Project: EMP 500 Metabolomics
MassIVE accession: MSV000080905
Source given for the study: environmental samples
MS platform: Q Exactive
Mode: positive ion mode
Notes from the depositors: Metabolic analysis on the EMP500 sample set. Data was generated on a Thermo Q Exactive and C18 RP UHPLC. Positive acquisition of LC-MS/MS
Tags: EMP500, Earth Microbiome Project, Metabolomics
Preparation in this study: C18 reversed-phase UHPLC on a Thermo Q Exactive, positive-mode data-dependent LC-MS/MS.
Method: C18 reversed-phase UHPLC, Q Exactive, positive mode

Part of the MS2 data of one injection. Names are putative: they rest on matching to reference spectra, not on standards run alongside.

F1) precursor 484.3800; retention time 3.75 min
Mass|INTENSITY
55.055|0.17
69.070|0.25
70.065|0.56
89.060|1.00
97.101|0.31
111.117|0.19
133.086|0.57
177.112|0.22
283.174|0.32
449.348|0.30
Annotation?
The ion is C24H54NO8+.

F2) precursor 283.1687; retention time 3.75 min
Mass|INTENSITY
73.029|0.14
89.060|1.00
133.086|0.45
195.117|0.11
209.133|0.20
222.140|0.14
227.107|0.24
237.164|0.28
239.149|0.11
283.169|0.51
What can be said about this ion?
The ion is C19H23O2+.

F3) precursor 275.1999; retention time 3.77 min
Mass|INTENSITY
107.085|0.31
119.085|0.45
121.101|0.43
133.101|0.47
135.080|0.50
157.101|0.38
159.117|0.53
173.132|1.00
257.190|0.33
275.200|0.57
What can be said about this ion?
The ion is C18H27O2+.

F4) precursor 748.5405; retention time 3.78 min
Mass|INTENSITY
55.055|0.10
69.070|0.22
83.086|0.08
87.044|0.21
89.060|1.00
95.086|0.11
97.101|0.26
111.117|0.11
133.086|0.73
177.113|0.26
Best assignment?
Peaks explained: 177.113 C8H17O4+, 133.086 C6H13O3+, 97.101 C7H13+, 89.060 C4H9O2+. C36H78NO14+; most likely C36H74O14 as [M+NH4]+. No structure assigned. Likely class: Organooxygen compounds.

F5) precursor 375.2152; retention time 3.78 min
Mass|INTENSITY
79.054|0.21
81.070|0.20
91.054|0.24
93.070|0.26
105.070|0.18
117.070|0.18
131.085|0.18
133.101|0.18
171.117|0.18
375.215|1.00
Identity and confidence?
The ion is C22H31O5+.

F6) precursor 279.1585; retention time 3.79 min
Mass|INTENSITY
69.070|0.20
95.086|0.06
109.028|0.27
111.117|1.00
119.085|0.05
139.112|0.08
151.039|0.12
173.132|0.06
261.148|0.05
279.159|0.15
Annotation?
Peaks explained: 111.117 C8H15+, 109.028 C6H5O2+, 69.070 C5H9+. C16H23O4+; most likely C16H22O4 as [M+H]+. No structure assigned.

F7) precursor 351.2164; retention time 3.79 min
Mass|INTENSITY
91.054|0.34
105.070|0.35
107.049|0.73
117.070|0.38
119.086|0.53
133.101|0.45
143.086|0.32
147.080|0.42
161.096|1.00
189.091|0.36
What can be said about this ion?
Peaks explained: 161.096 C11H13O+, 107.049 C7H7O+. The ion is C20H31O5+.

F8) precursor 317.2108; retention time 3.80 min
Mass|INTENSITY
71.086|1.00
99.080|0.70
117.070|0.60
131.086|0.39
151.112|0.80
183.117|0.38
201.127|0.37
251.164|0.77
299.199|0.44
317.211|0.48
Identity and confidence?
The ion is C20H29O3+.

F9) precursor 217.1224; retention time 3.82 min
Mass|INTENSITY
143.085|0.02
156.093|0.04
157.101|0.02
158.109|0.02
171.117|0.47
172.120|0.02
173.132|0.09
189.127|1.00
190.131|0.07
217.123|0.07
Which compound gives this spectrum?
Peaks explained: 189.127 C13H17O+, 173.132 C13H17+, 171.117 C13H15+. The ion is C14H17O2+.

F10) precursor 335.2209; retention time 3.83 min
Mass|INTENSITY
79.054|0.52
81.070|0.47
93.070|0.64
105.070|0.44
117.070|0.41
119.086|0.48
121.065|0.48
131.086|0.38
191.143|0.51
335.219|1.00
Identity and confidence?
Main product ions: 121.065 C8H9O+, 119.086 C9H11+, 105.070 C8H9+, 93.070 C7H9+, 81.070 C6H9+, 79.054 C6H7+. [M+H]+ of C20H30O4. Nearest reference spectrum 7-hydroxy-1,4a-dimethyl-9-oxo-7-propan-2-yl-2,3,4,4b,5,6,10,10a-octahydrophenanthrene-1-carboxylic acid, CC(C)C1(O)C=C2C(=O)CC3C(C)(C(=O)O)CCCC3(C)C2CC1; the fit is partial, so an isomer is as likely.

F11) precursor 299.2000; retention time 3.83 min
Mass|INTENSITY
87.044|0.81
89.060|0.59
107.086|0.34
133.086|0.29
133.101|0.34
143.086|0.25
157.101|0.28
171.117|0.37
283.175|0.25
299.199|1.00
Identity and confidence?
The ion is C20H27O2+.

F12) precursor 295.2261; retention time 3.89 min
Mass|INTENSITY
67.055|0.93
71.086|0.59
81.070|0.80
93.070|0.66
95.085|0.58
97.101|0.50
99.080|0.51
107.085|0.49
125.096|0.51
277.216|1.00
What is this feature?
The ion is C18H31O3+.

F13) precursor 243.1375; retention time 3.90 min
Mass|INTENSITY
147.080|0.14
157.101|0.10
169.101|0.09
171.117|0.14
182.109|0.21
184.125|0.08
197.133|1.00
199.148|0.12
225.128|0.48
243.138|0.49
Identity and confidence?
The ion is C16H19O2+.

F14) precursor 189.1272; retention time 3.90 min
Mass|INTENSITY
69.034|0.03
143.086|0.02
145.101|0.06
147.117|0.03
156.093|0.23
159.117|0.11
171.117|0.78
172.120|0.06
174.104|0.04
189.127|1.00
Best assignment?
The ion is C13H17O+.

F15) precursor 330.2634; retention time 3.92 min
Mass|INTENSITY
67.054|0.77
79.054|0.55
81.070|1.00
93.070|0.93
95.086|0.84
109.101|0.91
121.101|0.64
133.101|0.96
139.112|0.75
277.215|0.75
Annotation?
The ion is C18H36NO4+.

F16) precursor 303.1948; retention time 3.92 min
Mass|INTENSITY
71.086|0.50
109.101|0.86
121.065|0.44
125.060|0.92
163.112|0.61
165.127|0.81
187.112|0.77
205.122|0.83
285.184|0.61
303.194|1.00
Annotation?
Peaks explained: 285.184 C19H25O2+, 205.122 C13H17O2+, 187.112 C13H15O+, 165.127 C11H17O+, 125.060 C7H9O2+, 109.101 C8H13+. The ion is C19H27O3+.

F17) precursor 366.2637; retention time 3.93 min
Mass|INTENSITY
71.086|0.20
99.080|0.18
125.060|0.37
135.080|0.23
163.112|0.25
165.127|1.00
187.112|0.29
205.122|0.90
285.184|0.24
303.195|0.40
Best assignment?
The ion is C21H36NO4+.

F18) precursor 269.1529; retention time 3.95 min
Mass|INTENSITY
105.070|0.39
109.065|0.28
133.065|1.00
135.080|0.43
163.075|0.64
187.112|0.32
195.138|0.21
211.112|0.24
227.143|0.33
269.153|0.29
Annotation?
Peaks explained: 163.075 C10H11O2+, 135.080 C9H11O+, 133.065 C9H9O+, 105.070 C8H9+. The ion is C18H21O2+.

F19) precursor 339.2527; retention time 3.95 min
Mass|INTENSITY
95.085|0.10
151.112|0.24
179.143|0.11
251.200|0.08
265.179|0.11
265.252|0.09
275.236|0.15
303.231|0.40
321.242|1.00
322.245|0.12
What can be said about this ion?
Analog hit: FA 18:2;O | [M+H]+ | delta +42.0106 | +C2H2O. Ion C20H35O4+, neutral C20H34O4. Treat the relationship as a lead only.

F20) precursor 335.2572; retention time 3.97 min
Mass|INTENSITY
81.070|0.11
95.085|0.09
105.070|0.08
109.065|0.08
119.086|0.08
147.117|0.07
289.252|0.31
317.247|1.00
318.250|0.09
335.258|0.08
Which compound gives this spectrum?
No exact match. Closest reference: FA 18:2;O3 ([M+H-2H2O]+ 293.2111), shifted by +42.0470 (+C3H6). That gives C21H35O3+. Likely change: C3H6 more (longer chain). The formula is firmer than the structure.

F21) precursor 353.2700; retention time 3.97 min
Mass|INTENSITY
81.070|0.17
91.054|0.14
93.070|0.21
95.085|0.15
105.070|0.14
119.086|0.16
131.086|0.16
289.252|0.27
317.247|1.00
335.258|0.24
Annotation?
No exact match. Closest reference: FA 18:2;O3 ([M+H-H2O]+ 311.2217), shifted by +42.0470 (+C3H6). That gives C21H37O4+. Suggests C3H6 more (longer chain). Treat the relationship as a lead only.

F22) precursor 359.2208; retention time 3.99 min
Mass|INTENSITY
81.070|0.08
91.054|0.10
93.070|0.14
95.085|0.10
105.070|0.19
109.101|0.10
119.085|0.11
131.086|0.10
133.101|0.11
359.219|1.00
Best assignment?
[M+H]+ of C22H30O4. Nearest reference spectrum Canrenoic acid, CC12CCC(=O)C=C1C=CC1C2CCC2(C)C1CCC2(O)CCC(=O)O; the fit is partial, so an isomer is as likely.

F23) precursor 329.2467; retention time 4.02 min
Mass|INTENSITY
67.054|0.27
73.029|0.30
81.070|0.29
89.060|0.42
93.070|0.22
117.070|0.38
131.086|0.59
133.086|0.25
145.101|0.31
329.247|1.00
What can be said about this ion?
The ion is C22H33O2+.

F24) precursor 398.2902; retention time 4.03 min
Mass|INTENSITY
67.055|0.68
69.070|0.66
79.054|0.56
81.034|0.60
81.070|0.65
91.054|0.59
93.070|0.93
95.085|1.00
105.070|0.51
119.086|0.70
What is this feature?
Fragment formulas: 119.086 C9H11+, 95.085 C7H11+, 93.070 C7H9+, 81.070 C6H9+, 69.070 C5H9+, 67.055 C5H7+. C22H40NO5+; most likely C22H36O5 as [M+NH4]+. No structure assigned.

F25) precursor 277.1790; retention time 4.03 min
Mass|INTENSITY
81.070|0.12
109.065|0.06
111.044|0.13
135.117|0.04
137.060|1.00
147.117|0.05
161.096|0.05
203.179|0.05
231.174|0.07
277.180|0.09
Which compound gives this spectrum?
Assigned ions: 231.174 C16H23O+, 137.060 C8H9O2+, 111.044 C6H7O2+, 81.070 C6H9+. The ion is C17H25O3+.

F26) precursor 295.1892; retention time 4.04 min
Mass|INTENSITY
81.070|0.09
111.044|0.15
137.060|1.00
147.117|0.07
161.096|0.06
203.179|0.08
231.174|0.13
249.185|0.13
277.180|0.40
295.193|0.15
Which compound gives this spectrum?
Fragment formulas: 277.180 C17H25O3+, 231.174 C16H23O+, 137.060 C8H9O2+, 111.044 C6H7O2+. The ion is C17H27O4+.

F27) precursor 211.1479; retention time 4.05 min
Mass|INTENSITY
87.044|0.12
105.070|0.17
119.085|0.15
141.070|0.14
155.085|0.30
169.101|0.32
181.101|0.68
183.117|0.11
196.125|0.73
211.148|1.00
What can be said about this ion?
The ion is C16H19+.

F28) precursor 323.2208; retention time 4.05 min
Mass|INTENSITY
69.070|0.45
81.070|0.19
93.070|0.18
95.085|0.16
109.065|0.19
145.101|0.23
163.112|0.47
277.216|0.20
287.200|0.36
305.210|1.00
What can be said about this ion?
Fragment formulas: 305.210 C19H29O3+, 287.200 C19H27O2+, 163.112 C11H15O+, 69.070 C5H9+. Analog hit: FA 18:2;O3 | [M+H-2H2O]+ | delta +30.0106 | +CH2O. Ion formula C19H31O4+. The scaffold is a hypothesis.

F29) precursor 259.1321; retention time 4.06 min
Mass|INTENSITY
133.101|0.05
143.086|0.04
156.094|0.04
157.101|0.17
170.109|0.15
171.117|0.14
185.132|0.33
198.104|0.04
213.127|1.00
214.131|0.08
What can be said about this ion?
The ion is C16H19O3+.

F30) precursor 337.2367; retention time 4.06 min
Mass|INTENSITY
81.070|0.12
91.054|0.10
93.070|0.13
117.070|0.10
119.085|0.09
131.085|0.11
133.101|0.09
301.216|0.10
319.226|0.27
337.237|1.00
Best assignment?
The ion is C20H33O4+.

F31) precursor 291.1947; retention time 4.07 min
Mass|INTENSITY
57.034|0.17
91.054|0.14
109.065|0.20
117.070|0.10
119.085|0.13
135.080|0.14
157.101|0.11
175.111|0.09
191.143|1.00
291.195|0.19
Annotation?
Fragment formulas: 191.143 C13H19O+, 109.065 C7H9O+, 57.034 C3H5O+. The ion is C18H27O3+.

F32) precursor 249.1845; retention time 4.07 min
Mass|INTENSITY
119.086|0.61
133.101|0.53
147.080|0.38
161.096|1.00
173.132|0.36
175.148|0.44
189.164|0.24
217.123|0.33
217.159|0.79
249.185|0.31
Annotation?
The ion is C16H25O2+.

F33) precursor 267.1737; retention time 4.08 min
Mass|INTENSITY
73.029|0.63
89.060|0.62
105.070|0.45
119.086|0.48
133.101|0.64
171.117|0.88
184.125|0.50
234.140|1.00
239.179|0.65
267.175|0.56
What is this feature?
The ion is C19H23O+.

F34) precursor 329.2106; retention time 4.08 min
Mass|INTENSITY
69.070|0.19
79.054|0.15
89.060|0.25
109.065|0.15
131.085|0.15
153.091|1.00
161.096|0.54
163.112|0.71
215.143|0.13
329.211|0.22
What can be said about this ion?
Fragments: 163.112 C11H15O+, 161.096 C11H13O+, 153.091 C9H13O2+. The ion is C21H29O3+.

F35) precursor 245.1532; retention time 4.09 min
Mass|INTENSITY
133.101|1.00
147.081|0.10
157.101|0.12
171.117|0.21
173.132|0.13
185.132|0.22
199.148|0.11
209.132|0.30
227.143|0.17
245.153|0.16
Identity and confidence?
The ion is C16H21O2+.

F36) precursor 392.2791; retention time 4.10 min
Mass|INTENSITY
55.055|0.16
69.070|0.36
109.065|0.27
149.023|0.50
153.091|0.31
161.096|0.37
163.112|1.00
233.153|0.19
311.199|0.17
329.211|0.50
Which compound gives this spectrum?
Fragment formulas: 329.211 C21H29O3+, 163.112 C11H15O+, 161.096 C11H13O+, 153.091 C9H13O2+, 149.023 C8H5O3+, 69.070 C5H9+. Tentative composition C23H38NO4+.

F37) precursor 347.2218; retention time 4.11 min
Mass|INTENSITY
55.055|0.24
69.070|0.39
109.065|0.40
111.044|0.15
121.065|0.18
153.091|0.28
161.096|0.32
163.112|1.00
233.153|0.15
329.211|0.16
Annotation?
C21H31O4+; most likely C21H30O4 as [M+H]+. No structure assigned.
Candidates for C21H30O4 [M+H]+, with the chance of each: 15% Corticosterone, CC12CCC(=O)C=C1CCC1C2C(O)CC2(C)C(C(=O)CO)CCC12; 6% CC(C)=CC1OC(C)(CCC(=O)O)C2=C1C(C)C1CCC(C)C1C2=O; 4% CCC(C)=CC(=O)OC1c2c(C)coc2CC2(O)CCCC(C)C12C; 3% CC(=CCCc1ccoc1)CC(O)CC(C)CCCC1=CC(=O)OC1 (in silico); 72% other

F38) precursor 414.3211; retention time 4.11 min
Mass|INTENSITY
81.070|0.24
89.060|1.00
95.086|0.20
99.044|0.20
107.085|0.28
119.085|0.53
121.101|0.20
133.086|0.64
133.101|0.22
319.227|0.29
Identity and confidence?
C23H44NO5+; most likely C23H40O5 as [M+NH4]+. No structure assigned.
Candidates for C23H40O5 [M+NH4]+, with the chance of each: 14% Pimilprost, CCCCC(C)CC(O)C=CC1C(O)CC2CC(CCOCC(=O)OC)CC21; 3% CCCCC(C)CC(O)C=CC1C(O)CC(=O)C1CCCCCCC(=O)OC; 83% other
